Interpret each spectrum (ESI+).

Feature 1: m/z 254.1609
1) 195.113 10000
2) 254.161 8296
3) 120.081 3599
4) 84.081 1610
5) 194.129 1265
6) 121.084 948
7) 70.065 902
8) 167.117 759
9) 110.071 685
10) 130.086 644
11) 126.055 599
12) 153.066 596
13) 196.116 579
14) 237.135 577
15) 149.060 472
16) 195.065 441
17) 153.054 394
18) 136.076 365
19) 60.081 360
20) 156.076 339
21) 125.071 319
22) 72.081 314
Composition C11H20N5O2+; not identified further. RT = 0.4 min.
Peaks:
  m/z 70.065 C4H8N+
  m/z 84.081 C5H10N+
  m/z 110.071 C5H8N3+
  m/z 120.081 C8H10N+
  m/z 126.055 C6H8NO2+
  m/z 130.086 C6H12NO2+
  m/z 153.066 C7H9N2O2+
  m/z 167.117 C9H15N2O+
  m/z 194.129 C10H16N3O+
  m/z 195.113 C10H15N2O2+
  m/z 237.135 C11H17N4O2+
  m/z 254.161 precursor

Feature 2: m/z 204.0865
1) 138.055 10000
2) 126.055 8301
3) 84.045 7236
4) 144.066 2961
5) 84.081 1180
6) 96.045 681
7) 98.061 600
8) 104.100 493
N-acetylglucosamine, C8H15NO6, [M+H-H2O]+, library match (level 2). SMILES CC(=O)NC1C(O)OC(CO)C(O)C1O. RT = 0.2 min.
Peaks:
  m/z 84.045 C4H6NO+
  m/z 84.081 C5H10N+
  m/z 96.045 C5H6NO+
  m/z 98.061 C5H8NO+
  m/z 126.055 C6H8NO2+
  m/z 138.055 C7H8NO2+
  m/z 144.066 C6H10NO3+

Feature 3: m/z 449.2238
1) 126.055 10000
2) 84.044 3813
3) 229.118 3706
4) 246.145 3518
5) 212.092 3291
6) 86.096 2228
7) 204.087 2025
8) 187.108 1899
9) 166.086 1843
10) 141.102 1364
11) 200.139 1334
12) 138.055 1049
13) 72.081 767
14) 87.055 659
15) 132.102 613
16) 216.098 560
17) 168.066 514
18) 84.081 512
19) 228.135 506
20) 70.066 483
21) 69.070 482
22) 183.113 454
Likely formula C18H32N4O9 ([M+H]+, ion C18H33N4O9+). RT = 0.5 min.
Peaks:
  m/z 69.070 C5H9+
  m/z 70.066 C4H8N+
  m/z 72.081 C4H10N+
  m/z 84.044 C4H6NO+
  m/z 84.081 C5H10N+
  m/z 86.096 C5H12N+
  m/z 87.055 C3H7N2O+
  m/z 126.055 C6H8NO2+
  m/z 132.102 C6H14NO2+
  m/z 138.055 C7H8NO2+
  m/z 141.102 C7H13N2O+
  m/z 166.086 C9H12NO2+
  m/z 168.066 C8H10NO3+
  m/z 183.113 C9H15N2O2+
  m/z 187.108 C8H15N2O3+
  m/z 200.139 C9H18N3O2+
  m/z 204.087 C8H14NO5+
  m/z 212.092 C10H14NO4+
  m/z 216.098 C8H14N3O4+
  m/z 228.135 C10H18N3O3+
  m/z 229.118 C10H17N2O4+
  m/z 246.145 C10H20N3O4+
Ranked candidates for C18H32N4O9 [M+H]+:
  CC(=O)NC1C(NC(=O)CC(N)C(=O)NC(CC(C)C)C(=O)O)OC(CO)C(O)C1O (in silico) 0.10
  CCC(C)C(NC(=O)C(N)CC(=O)NC1OC(CO)C(O)C(O)C1NC(C)=O)C(=O)O (in silico) 0.03
  not listed 0.87

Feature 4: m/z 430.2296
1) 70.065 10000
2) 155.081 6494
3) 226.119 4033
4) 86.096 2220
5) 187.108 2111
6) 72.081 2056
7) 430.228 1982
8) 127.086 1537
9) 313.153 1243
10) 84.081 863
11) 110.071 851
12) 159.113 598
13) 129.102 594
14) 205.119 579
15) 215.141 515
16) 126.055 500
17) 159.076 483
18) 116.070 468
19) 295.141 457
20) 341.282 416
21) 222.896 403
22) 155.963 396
Likely formula C18H31N5O7 ([M+H]+, ion C18H32N5O7+). Class: Polypeptides. RT = 0.6 min.
Peaks:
  m/z 70.065 C4H8N+
  m/z 72.081 C4H10N+
  m/z 84.081 C5H10N+
  m/z 86.096 C5H12N+
  m/z 110.071 C5H8N3+
  m/z 116.070 C5H10NO2+
  m/z 126.055 C6H8NO2+
  m/z 127.086 C6H11N2O+
  m/z 129.102 C6H13N2O+
  m/z 155.081 C7H11N2O2+
  m/z 159.076 C6H11N2O3+
  m/z 159.113 C7H15N2O2+
  m/z 187.108 C8H15N2O3+
  m/z 205.119 C8H17N2O4+
  m/z 226.119 C10H16N3O3+
  m/z 295.141 C13H19N4O4+
  m/z 430.228 precursor

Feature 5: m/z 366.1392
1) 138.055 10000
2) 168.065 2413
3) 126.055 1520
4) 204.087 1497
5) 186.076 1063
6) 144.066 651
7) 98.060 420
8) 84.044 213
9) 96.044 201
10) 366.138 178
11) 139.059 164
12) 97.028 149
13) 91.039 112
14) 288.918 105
[M+H-H2O]+ of C14H25NO11: Gal.beta.1-4GlcNAc, CC(=O)NC1C(O)OC(CO)C(OC2OC(CO)C(O)C(O)C2O)C1O, or an isomer much like it. RT = 0.2 min.
Peaks:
  m/z 98.060 C5H8NO+
  m/z 126.055 C6H8NO2+
  m/z 138.055 C7H8NO2+
  m/z 144.066 C6H10NO3+
  m/z 168.065 C8H10NO3+
  m/z 186.076 C8H12NO4+
  m/z 204.087 C8H14NO5+
  m/z 366.138 precursor
Ranked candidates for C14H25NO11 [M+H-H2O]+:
  Gal.beta.1-4GlcNAc, CC(=O)NC1C(O)OC(CO)C(OC2OC(CO)C(O)C(O)C2O)C1O 0.33
  Glycan Lacto-N-biose, CC(=O)NC1C(O)OC(CO)C(O)C1OC1OC(CO)C(O)C(O)C1O 0.06
  not listed 0.61

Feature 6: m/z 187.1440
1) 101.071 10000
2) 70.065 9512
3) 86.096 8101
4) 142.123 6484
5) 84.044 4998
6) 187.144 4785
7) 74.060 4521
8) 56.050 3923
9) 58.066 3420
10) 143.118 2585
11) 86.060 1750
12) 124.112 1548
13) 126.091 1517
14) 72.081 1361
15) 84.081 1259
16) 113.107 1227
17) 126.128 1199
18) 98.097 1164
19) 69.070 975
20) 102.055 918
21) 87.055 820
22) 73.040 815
Composition C9H19N2O2+; not identified further. RT = 0.5 min.
Peaks:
  m/z 56.050 C3H6N+
  m/z 58.066 C3H8N+
  m/z 69.070 C5H9+
  m/z 70.065 C4H8N+
  m/z 72.081 C4H10N+
  m/z 73.040 C2H5N2O+
  m/z 74.060 C3H8NO+
  m/z 84.044 C4H6NO+
  m/z 84.081 C5H10N+
  m/z 86.060 C4H8NO+
  m/z 86.096 C5H12N+
  m/z 87.055 C3H7N2O+
  m/z 98.097 C6H12N+
  m/z 101.071 C4H9N2O+
  m/z 102.055 C4H8NO2+
  m/z 113.107 C6H13N2+
  m/z 124.112 C8H14N+
  m/z 126.091 C7H12NO+
  m/z 126.128 C8H16N+
  m/z 142.123 C8H16NO+
  m/z 143.118 C7H15N2O+
  m/z 187.144 precursor

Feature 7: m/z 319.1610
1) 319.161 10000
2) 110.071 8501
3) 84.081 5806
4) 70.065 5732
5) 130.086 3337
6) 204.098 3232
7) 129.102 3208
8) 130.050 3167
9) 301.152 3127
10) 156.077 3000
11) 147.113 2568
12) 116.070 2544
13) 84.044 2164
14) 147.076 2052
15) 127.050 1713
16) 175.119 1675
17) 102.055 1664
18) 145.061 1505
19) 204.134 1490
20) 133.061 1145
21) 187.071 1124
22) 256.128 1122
Likely formula C12H22N4O6 ([M+H]+, ion C12H23N4O6+). RT = 0.3 min.
Peaks:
  m/z 70.065 C4H8N+
  m/z 84.044 C4H6NO+
  m/z 84.081 C5H10N+
  m/z 102.055 C4H8NO2+
  m/z 110.071 C5H8N3+
  m/z 116.070 C5H10NO2+
  m/z 127.050 C5H7N2O2+
  m/z 129.102 C6H13N2O+
  m/z 130.050 C5H8NO3+
  m/z 130.086 C6H12NO2+
  m/z 133.061 C4H9N2O3+
  m/z 145.061 C5H9N2O3+
  m/z 147.076 C5H11N2O3+
  m/z 147.113 C6H15N2O2+
  m/z 156.077 C6H10N3O2+
  m/z 175.119 C6H15N4O2+
  m/z 187.071 C7H11N2O4+
  m/z 204.098 C7H14N3O4+
  m/z 204.134 C8H18N3O3+
  m/z 256.128 C11H18N3O4+
  m/z 319.161 precursor
Ranked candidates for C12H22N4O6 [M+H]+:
  N=C(NCCCC(N)C(=O)O)NC(CCCC(=O)O)C(=O)O 0.06
  Imidazolone A, NC(CCCN=C1NC(=O)C(CC(O)C(O)CO)N1)C(=O)O 0.04
  not listed 0.90

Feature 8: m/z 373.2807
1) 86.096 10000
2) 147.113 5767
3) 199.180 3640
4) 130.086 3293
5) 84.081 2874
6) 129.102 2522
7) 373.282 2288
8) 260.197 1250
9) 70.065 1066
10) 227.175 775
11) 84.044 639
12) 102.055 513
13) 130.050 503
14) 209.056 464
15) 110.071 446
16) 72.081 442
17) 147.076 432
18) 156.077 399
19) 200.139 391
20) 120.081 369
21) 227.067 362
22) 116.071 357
Level 2: isoleucylisoleucyllysine | C18H36N4O4 | [M+H]+ | CCC(C)C(N)C(=O)NC(C(=O)NC(CCCCN)C(=O)O)C(C)CC Stereochemistry is not determined. RT = 0.4 min.
Peaks:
  m/z 70.065 C4H8N+
  m/z 72.081 C4H10N+
  m/z 84.044 C4H6NO+
  m/z 84.081 C5H10N+
  m/z 86.096 C5H12N+
  m/z 102.055 C4H8NO2+
  m/z 110.071 C5H8N3+
  m/z 116.071 C5H10NO2+
  m/z 120.081 C8H10N+
  m/z 129.102 C6H13N2O+
  m/z 130.050 C5H8NO3+
  m/z 130.086 C6H12NO2+
  m/z 147.113 C6H15N2O2+
  m/z 156.077 C6H10N3O2+
  m/z 199.180 C11H23N2O+
  m/z 227.175 C12H23N2O2+
  m/z 260.197 C12H26N3O3+
  m/z 373.282 precursor

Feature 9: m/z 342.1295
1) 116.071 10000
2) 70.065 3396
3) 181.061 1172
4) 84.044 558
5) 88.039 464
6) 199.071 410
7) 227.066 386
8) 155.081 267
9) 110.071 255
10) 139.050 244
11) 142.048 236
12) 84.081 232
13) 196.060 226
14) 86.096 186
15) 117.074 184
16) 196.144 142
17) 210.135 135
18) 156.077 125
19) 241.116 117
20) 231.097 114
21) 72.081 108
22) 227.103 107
Likely formula C14H19N3O7 ([M+H]+, ion C14H20N3O7+). RT = 0.5 min.
Peaks:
  m/z 70.065 C4H8N+
  m/z 84.044 C4H6NO+
  m/z 88.039 C3H6NO2+
  m/z 116.071 C5H10NO2+
  m/z 181.061 C8H9N2O3+
  m/z 199.071 C8H11N2O4+
Ranked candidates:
  O=C(O)CC(NC(=O)C1CCC(=O)N1)C(=O)N1CCCC1C(=O)O as [M+H]+ (in silico) 0.21
  Glu-Asp-Pro, NC(CCC(=O)O)C(=O)NC(CC(=O)O)C(=O)N1CCCC1C(=O)O as [M+H-H2O]+ 0.03
  not listed 0.76

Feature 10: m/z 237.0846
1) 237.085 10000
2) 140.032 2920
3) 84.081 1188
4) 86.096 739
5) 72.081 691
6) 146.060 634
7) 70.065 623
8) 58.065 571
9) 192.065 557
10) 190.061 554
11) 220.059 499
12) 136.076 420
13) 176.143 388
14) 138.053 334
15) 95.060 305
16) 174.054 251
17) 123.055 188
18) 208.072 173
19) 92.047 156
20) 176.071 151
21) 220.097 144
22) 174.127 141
Likely formula C9H14N2O4 ([M+Na]+, ion C9H14N2NaO4+). RT = 0.5 min.
Peaks:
  m/z 58.065 C3H8N+
  m/z 70.065 C4H8N+
  m/z 72.081 C4H10N+
  m/z 84.081 C5H10N+
  m/z 86.096 C5H12N+
  m/z 92.047 C4H7NNa+
  m/z 95.060 C5H7N2+
  m/z 123.055 C6H7N2O+
  m/z 136.076 C8H10NO+
  m/z 138.053 C5H9NNaO2+
  m/z 140.032 C4H7NNaO3+
  m/z 146.060 C9H8NO+
  m/z 220.059 C9H11NNaO4+
  m/z 237.085 precursor
Ranked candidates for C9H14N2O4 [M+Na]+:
  NC(=O)CCC(=O)N1CCCC1C(=O)O (in silico) 0.10
  CC(NC=O)C(=O)N1CCCC1C(=O)O (in silico) 0.04
  1-(2-acetamidoacetyl)pyrrolidine-2-carboxylic acid, CC(=O)NCC(=O)N1CCCC1C(=O)O 0.04
  not listed 0.82

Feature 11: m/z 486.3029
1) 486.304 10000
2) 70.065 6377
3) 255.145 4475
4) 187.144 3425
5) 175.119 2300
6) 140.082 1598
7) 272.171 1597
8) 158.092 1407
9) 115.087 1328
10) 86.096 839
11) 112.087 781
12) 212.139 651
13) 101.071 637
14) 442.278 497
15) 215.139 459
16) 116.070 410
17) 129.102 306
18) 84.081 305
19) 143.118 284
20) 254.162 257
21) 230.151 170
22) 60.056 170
Likely formula C21H39N7O6 ([M+H]+, ion C21H40N7O6+). Class: Polypeptides. RT = 0.5 min.
Peaks:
  m/z 70.065 C4H8N+
  m/z 84.081 C5H10N+
  m/z 86.096 C5H12N+
  m/z 101.071 C4H9N2O+
  m/z 112.087 C5H10N3+
  m/z 115.087 C5H11N2O+
  m/z 116.070 C5H10NO2+
  m/z 129.102 C6H13N2O+
  m/z 140.082 C6H10N3O+
  m/z 143.118 C7H15N2O+
  m/z 158.092 C6H12N3O2+
  m/z 175.119 C6H15N4O2+
  m/z 187.144 C9H19N2O2+
  m/z 212.139 C10H18N3O2+
  m/z 215.139 C10H19N2O3+
  m/z 254.162 C11H20N5O2+
  m/z 255.145 C11H19N4O3+
  m/z 272.171 C11H22N5O3+
  m/z 486.304 precursor

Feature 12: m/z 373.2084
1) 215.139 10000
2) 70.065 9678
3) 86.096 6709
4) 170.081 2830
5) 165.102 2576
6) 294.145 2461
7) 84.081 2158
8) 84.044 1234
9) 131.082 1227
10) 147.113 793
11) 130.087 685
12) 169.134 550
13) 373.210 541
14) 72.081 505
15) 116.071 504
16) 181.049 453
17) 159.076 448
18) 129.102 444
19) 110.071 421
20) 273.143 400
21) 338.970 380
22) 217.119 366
Likely formula C16H28N4O6 ([M+H]+, ion C16H29N4O6+). RT = 0.6 min.
Peaks:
  m/z 70.065 C4H8N+
  m/z 72.081 C4H10N+
  m/z 84.044 C4H6NO+
  m/z 84.081 C5H10N+
  m/z 86.096 C5H12N+
  m/z 110.071 C5H8N3+
  m/z 116.071 C5H10NO2+
  m/z 129.102 C6H13N2O+
  m/z 130.087 C6H12NO2+
  m/z 131.082 C5H11N2O2+
  m/z 147.113 C6H15N2O2+
  m/z 159.076 C6H11N2O3+
  m/z 165.102 C9H13N2O+
  m/z 169.134 C9H17N2O+
  m/z 170.081 C8H12NO3+
  m/z 181.049 C9H9O4+
  m/z 215.139 C10H19N2O3+
  m/z 294.145 C14H20N3O4+
  m/z 373.210 precursor
Ranked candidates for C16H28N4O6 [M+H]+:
  CC(NC(=O)C(N)CO)C(=O)N1CCCC1C(=O)NC(C(=O)O)C(C)C (in silico) 0.06
  CC(N)C(=O)NC(CO)C(=O)N1CCCC1C(=O)NC(C(=O)O)C(C)C (in silico) 0.06
  not listed 0.88

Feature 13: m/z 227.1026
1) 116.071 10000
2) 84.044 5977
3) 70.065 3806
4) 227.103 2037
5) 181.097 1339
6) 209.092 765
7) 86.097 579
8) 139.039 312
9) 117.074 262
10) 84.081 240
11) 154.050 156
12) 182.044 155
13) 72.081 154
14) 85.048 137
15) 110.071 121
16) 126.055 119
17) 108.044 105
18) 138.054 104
Putatively PyroGlu-Pro (C10H14N2O4, [M+H]+): O=C1CCC(C(=O)N2CCCC2C(=O)O)N1. RT = 0.5 min.
Peaks:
  m/z 70.065 C4H8N+ pyrrolinium (proline/pyrrolidine immonium)
  m/z 72.081 C4H10N+
  m/z 84.044 C4H6NO+
  m/z 84.081 C5H10N+
  m/z 86.097 C5H12N+
  m/z 116.071 C5H10NO2+
  m/z 126.055 C6H8NO2+
  m/z 138.054 C7H8NO2+
  m/z 139.039 C7H7O3+
  m/z 154.050 C7H8NO3+
  m/z 181.097 C9H13N2O2+
  m/z 182.044 C8H8NO4+
  m/z 209.092 C10H13N2O3+
  m/z 227.103 precursor

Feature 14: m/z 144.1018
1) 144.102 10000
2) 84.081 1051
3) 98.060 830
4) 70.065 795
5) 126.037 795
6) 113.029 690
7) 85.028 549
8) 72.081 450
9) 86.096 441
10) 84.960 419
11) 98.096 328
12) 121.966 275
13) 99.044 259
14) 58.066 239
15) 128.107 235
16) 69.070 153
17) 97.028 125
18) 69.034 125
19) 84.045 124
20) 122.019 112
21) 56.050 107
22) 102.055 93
Composition C7H14NO2+; not identified further. RT = 0.4 min.
Peaks:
  m/z 56.050 C3H6N+
  m/z 58.066 C3H8N+
  m/z 69.034 C4H5O+
  m/z 69.070 C5H9+
  m/z 70.065 C4H8N+
  m/z 72.081 C4H10N+
  m/z 84.045 C4H6NO+
  m/z 84.081 C5H10N+
  m/z 85.028 C4H5O2+
  m/z 86.096 C5H12N+
  m/z 98.060 C5H8NO+
  m/z 98.096 C6H12N+
  m/z 99.044 C5H7O2+
  m/z 102.055 C4H8NO2+
  m/z 144.102 precursor

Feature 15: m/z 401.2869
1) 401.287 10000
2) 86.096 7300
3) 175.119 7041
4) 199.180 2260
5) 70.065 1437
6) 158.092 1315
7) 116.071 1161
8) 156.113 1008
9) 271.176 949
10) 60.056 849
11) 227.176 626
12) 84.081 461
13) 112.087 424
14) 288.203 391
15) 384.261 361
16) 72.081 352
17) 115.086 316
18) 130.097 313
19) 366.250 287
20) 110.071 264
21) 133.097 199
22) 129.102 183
[M+H]+ of C18H36N6O4: isoleucylleucylarginine, CCC(C)C(N)C(=O)NC(CC(C)C)C(=O)NC(CCCN=C(N)N)C(=O)O, or an isomer much like it. RT = 0.5 min.
Peaks:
  m/z 70.065 C4H8N+
  m/z 72.081 C4H10N+
  m/z 84.081 C5H10N+
  m/z 86.096 C5H12N+
  m/z 112.087 C5H10N3+
  m/z 115.086 C5H11N2O+
  m/z 116.071 C5H10NO2+
  m/z 130.097 C5H12N3O+
  m/z 156.113 C7H14N3O+
  m/z 158.092 C6H12N3O2+
  m/z 175.119 C6H15N4O2+
  m/z 199.180 C11H23N2O+
  m/z 227.176 C12H23N2O2+
  m/z 271.176 C12H23N4O3+
  m/z 288.203 C12H26N5O3+
  m/z 384.261 C18H34N5O4+
  m/z 401.287 precursor
Ranked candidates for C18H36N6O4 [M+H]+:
  leucylleucylarginine, CC(C)CC(N)C(=O)NC(CC(C)C)C(=O)NC(CCCN=C(N)N)C(=O)O 0.30
  isoleucylleucylarginine, CCC(C)C(N)C(=O)NC(CC(C)C)C(=O)NC(CCCN=C(N)N)C(=O)O 0.04
  leucylisoleucylarginine, CCC(C)C(NC(=O)C(N)CC(C)C)C(=O)NC(CCCN=C(N)N)C(=O)O 0.03
  not listed 0.63

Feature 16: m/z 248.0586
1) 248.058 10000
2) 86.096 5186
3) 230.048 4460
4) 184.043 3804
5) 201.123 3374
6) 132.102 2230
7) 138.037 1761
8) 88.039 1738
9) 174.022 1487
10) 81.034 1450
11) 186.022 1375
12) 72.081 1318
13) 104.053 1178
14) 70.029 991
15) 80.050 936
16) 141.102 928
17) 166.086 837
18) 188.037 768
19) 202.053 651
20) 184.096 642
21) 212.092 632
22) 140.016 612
Likely formula C9H13NO5S ([M+H]+, ion C9H14NO5S+). RT = 0.6 min.
Peaks:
  m/z 70.029 C3H4NO+
  m/z 72.081 C4H10N+
  m/z 80.050 C5H6N+
  m/z 81.034 C5H5O+
  m/z 86.096 C5H12N+
  m/z 88.039 C3H6NO2+
  m/z 104.053 C4H10NS+
  m/z 132.102 C6H14NO2+
  m/z 138.037 C7H8NS+
  m/z 140.016 C6H6NOS+
  m/z 166.086 C9H12NO2+
  m/z 174.022 C6H8NO3S+
  m/z 184.043 C8H10NO2S+
  m/z 184.096 C9H14NO3+
  m/z 186.022 C7H8NO3S+
  m/z 188.037 C7H10NO3S+
  m/z 202.053 C8H12NO3S+
  m/z 230.048 C9H12NO4S+
  m/z 248.058 precursor

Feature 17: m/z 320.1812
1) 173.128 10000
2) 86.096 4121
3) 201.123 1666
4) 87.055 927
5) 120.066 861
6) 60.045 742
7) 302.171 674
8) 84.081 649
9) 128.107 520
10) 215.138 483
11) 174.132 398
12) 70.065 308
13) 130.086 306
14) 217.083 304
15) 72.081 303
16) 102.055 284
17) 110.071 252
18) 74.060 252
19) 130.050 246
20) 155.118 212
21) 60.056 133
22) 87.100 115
Likely formula C13H25N3O6 ([M+H]+, ion C13H26N3O6+). RT = 0.5 min.
Peaks:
  m/z 60.045 C2H6NO+
  m/z 84.081 C5H10N+
  m/z 86.096 C5H12N+
  m/z 87.055 C3H7N2O+
  m/z 120.066 C4H10NO3+
  m/z 128.107 C7H14NO+
  m/z 173.128 C8H17N2O2+
  m/z 201.123 C9H17N2O3+
  m/z 215.138 C10H19N2O3+
  m/z 302.171 C13H24N3O5+
Ranked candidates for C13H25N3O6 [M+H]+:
  Ser-Leu-Thr, CC(C)CC(NC(=O)C(N)CO)C(=O)NC(C(=O)O)C(C)O 0.30
  Ser-Ile-Thr, CCC(C)C(NC(=O)C(N)CO)C(=O)NC(C(=O)O)C(C)O 0.12
  not listed 0.58

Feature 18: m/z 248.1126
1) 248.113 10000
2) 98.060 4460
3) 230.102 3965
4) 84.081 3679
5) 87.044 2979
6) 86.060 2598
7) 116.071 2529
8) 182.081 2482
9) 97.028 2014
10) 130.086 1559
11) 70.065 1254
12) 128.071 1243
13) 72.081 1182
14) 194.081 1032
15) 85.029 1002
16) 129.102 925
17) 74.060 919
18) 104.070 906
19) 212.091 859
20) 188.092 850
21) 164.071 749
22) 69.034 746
Composition C10H18NO6+; not identified further. RT = 0.3 min.
Peaks:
  m/z 69.034 C4H5O+
  m/z 70.065 C4H8N+
  m/z 72.081 C4H10N+
  m/z 74.060 C3H8NO+
  m/z 84.081 C5H10N+
  m/z 85.029 C4H5O2+
  m/z 86.060 C4H8NO+
  m/z 87.044 C4H7O2+
  m/z 97.028 C5H5O2+
  m/z 98.060 C5H8NO+
  m/z 104.070 C4H10NO2+
  m/z 116.071 C5H10NO2+
  m/z 128.071 C6H10NO2+
  m/z 130.086 C6H12NO2+
  m/z 164.071 C9H10NO2+
  m/z 182.081 C9H12NO3+
  m/z 188.092 C8H14NO4+
  m/z 194.081 C10H12NO3+
  m/z 212.091 C10H14NO4+
  m/z 230.102 C10H16NO5+
  m/z 248.113 precursor

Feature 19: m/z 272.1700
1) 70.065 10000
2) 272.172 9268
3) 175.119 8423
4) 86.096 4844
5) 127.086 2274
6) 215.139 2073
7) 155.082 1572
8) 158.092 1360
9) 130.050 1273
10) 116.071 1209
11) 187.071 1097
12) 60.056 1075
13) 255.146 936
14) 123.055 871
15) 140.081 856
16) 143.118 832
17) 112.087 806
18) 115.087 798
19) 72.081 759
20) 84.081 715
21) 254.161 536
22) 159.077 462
Likely formula C11H21N5O3 ([M+H]+, ion C11H22N5O3+). RT = 0.5 min.
Peaks:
  m/z 70.065 C4H8N+
  m/z 72.081 C4H10N+
  m/z 84.081 C5H10N+
  m/z 86.096 C5H12N+
  m/z 112.087 C5H10N3+
  m/z 115.087 C5H11N2O+
  m/z 116.071 C5H10NO2+
  m/z 123.055 C6H7N2O+
  m/z 127.086 C6H11N2O+
  m/z 130.050 C5H8NO3+
  m/z 140.081 C6H10N3O+
  m/z 143.118 C7H15N2O+
  m/z 155.082 C7H11N2O2+
  m/z 158.092 C6H12N3O2+
  m/z 159.077 C6H11N2O3+
  m/z 175.119 C6H15N4O2+
  m/z 187.071 C5H9N5O3+•
  m/z 215.139 C10H19N2O3+
  m/z 254.161 C11H20N5O2+
  m/z 255.146 C11H19N4O3+
  m/z 272.172 precursor
Ranked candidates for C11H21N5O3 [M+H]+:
  Prolylarginine, N=C(N)NCCCC(NC(=O)C1CCCN1)C(=O)O 0.07
  NC(N)=NCCCC(N)C(=O)N1CCCC1C(=O)O 0.04
  not listed 0.89

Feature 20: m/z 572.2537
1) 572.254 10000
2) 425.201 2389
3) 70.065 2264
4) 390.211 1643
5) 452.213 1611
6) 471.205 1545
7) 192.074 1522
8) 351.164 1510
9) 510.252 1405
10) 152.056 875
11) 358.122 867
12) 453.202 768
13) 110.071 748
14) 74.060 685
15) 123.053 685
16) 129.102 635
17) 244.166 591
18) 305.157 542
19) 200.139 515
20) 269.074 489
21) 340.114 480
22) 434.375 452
Likely formula C22H39N5O11 ([M+Na]+, ion C22H39N5NaO11+). This ion alone may not settle the call. RT = 0.5 min.
Peaks:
  m/z 70.065 C4H8N+
  m/z 74.060 C3H8NO+
  m/z 110.071 C5H8N3+
  m/z 123.053 C4H8N2NaO+
  m/z 129.102 C6H13N2O+
  m/z 152.056 C5H6N5O+
  m/z 192.074 C7H11N3NaO2+
  m/z 200.139 C9H18N3O2+
  m/z 244.166 C11H22N3O3+
  m/z 269.074 C9H14N2NaO6+
  m/z 305.157 C12H26NaO7+
  m/z 340.114 C14H18N3O7+
  m/z 358.122 C12H21N3NaO8+
  m/z 471.205 C18H32N4NaO9+
  m/z 510.252 C21H37N5NaO8+
  m/z 572.254 precursor

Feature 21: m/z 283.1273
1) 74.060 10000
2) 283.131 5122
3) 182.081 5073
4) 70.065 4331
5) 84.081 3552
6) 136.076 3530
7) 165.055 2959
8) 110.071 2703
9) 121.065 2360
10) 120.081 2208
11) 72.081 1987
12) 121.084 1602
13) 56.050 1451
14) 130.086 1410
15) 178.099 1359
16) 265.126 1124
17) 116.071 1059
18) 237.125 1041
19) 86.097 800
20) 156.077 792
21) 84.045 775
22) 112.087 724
No annotation. RT = 0.5 min

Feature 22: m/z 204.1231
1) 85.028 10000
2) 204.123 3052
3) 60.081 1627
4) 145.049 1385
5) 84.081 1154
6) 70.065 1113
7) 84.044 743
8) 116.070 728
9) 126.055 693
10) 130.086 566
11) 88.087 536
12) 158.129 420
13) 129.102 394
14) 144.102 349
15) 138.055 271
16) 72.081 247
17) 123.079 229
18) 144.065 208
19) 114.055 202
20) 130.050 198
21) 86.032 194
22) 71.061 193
Composition C9H18NO4+; not identified further. RT = 0.3 min.
Peaks:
  m/z 60.081 C3H10N+
  m/z 70.065 C4H8N+
  m/z 84.044 C4H6NO+
  m/z 84.081 C5H10N+
  m/z 85.028 C4H5O2+
  m/z 116.070 C5H10NO2+
  m/z 126.055 C6H8NO2+
  m/z 130.086 C6H12NO2+
  m/z 145.049 C6H9O4+
  m/z 204.123 precursor
Ranked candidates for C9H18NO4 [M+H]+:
  Acetylcarnitine, CC(=O)OC(CC(=O)O)C[N+](C)(C)C 0.30
  not listed 0.70

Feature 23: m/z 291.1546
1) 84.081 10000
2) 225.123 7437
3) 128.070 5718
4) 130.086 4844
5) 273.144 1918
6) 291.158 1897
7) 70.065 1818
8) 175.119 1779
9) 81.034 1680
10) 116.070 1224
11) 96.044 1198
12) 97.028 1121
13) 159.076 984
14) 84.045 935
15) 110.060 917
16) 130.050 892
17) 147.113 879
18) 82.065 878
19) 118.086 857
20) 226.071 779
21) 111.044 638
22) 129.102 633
Ion formula probably C12H23N2O6+. RT = 0.3 min.
Peaks:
  m/z 70.065 C4H8N+
  m/z 81.034 C5H5O+
  m/z 82.065 C5H8N+
  m/z 84.045 C4H6NO+
  m/z 84.081 C5H10N+
  m/z 96.044 C5H6NO+
  m/z 97.028 C5H5O2+
  m/z 110.060 C6H8NO+
  m/z 111.044 C6H7O2+
  m/z 116.070 C5H10NO2+
  m/z 118.086 C5H12NO2+
  m/z 128.070 C6H10NO2+
  m/z 129.102 C6H13N2O+
  m/z 130.050 C5H8NO3+
  m/z 130.086 C6H12NO2+
  m/z 147.113 C6H15N2O2+
  m/z 159.076 C6H11N2O3+
  m/z 225.123 C11H17N2O3+
  m/z 273.144 C12H21N2O5+
  m/z 291.158 precursor

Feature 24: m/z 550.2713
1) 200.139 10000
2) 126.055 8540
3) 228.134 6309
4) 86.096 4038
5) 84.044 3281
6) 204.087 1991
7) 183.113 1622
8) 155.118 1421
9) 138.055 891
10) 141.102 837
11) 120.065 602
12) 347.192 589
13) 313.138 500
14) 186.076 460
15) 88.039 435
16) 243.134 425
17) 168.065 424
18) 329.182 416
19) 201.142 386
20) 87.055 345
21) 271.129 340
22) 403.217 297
Likely formula C22H39N5O11 ([M+H]+, ion C22H40N5O11+). RT = 0.5 min.
Peaks:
  m/z 84.044 C4H6NO+
  m/z 86.096 C5H12N+
  m/z 88.039 C3H6NO2+
  m/z 120.065 C4H10NO3+
  m/z 126.055 C6H8NO2+
  m/z 138.055 C7H8NO2+
  m/z 141.102 C7H13N2O+
  m/z 155.118 C8H15N2O+
  m/z 168.065 C8H10NO3+
  m/z 183.113 C9H15N2O2+
  m/z 186.076 C8H12NO4+
  m/z 200.139 C9H18N3O2+
  m/z 204.087 C8H14NO5+
  m/z 228.134 C10H18N3O3+
  m/z 243.134 C11H19N2O4+
  m/z 313.138 C14H21N2O6+
  m/z 329.182 C14H25N4O5+
  m/z 347.192 C14H27N4O6+
Ranked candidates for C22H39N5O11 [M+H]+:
  CCC(C)C(NC(=O)C(N)CC(=O)NC1OC(CO)C(O)C(O)C1NC(C)=O)C(=O)NC(C(=O)O)C(C)O (in silico) 0.08
  CCC(C)C(NC(=O)C(N)CC(N)=O)C(=O)NC(C(=O)O)C(C)OC1OC(CO)C(O)C(O)C1NC(C)=O (in silico) 0.03
  not listed 0.89

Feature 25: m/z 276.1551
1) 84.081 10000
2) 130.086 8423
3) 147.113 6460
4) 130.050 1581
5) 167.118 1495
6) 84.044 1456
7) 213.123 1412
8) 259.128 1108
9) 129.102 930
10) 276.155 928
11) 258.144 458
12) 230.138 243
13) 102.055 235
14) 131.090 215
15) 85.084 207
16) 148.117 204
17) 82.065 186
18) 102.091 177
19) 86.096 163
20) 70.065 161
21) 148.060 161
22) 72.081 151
Level 2: C11H21N3O5 | [M+H]+ | NC(CCCCNC(=O)CCC(N)C(=O)O)C(=O)O. RT = 0.3 min.
Peaks:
  m/z 70.065 C4H8N+
  m/z 72.081 C4H10N+
  m/z 82.065 C5H8N+
  m/z 84.044 C4H6NO+
  m/z 84.081 C5H10N+
  m/z 102.055 C4H8NO2+
  m/z 102.091 C5H12NO+
  m/z 129.102 C6H13N2O+
  m/z 130.050 C5H8NO3+
  m/z 130.086 C6H12NO2+
  m/z 147.113 C6H15N2O2+
  m/z 148.060 C5H10NO4+
  m/z 167.118 C9H15N2O+
  m/z 213.123 C10H17N2O3+
  m/z 259.128 C11H19N2O5+
  m/z 276.155 precursor

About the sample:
Organism: Mus musculus
MS platform: Q Exactive
Preparation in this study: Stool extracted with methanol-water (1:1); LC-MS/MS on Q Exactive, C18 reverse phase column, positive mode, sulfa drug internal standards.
Extract: methanol-water (1:1)
Latitude and longitude as deposited: 42.06 N, 87.67 W
Sleep: ad libitum
Time: necropsy
Strain: C57BL/6N
Treatment: MV
Material: stool
Method: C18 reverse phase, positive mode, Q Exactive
Title: ONR Primary - Stool
Repository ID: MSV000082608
